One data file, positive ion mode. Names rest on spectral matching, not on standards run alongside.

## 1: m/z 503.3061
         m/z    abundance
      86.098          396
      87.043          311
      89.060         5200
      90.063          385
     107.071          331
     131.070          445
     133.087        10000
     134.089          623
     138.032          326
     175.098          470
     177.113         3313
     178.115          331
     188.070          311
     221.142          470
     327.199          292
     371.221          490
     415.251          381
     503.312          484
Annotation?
Level 3: C22H46O12 | [M+H]+ | undecaethylene glycol or isomer | OCCOCCOCCOCCOCCOCCOCCOCCOCCOCCOCCO. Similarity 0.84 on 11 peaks. RT 0.9 min.
Annotated peaks: 87.043 = C4H7O2+; 89.060 = C4H9O2+; 107.071 = C4H11O3+; 131.070 = C6H11O3+; 133.087 = C6H13O3+; 177.113 = C8H17O4+; 503.312 = C22H47O12+ precursor

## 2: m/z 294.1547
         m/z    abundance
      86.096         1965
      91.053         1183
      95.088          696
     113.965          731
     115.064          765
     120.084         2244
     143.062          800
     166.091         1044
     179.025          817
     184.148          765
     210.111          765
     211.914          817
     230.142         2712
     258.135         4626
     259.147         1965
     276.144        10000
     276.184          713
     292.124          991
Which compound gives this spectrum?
Composition C12H24NO7+; not identified further. (p = 0.98). RT 0.9 min.
Annotated peaks: 86.096 = C5H12N+; 258.135 = C12H20NO5+; 276.144 = C12H22NO6+

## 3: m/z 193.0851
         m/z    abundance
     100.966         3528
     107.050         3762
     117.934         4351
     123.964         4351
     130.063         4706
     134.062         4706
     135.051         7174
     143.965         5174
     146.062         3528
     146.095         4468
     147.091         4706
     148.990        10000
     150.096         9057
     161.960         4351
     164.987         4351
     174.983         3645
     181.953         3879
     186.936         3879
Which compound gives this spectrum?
Unassigned. RT 1.2 min.

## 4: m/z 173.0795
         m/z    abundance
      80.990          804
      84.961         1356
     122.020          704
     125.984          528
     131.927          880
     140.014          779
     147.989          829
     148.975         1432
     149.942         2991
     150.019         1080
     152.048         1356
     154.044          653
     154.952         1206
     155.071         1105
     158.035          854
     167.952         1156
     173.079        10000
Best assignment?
Unknown. RT 1.8 min.

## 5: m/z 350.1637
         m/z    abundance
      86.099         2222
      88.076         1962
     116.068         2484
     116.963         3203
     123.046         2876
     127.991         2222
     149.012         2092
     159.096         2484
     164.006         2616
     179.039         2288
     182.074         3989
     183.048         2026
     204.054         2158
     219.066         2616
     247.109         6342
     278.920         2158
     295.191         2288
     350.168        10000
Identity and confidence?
Unassigned. RT 1.9 min.

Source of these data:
Organism or sample type: Homo sapiens
MS platform: maXis
Study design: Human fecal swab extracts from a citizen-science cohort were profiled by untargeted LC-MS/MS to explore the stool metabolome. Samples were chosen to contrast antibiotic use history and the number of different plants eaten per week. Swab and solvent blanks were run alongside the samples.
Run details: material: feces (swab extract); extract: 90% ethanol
Title: AMG 500 09202016
Tags: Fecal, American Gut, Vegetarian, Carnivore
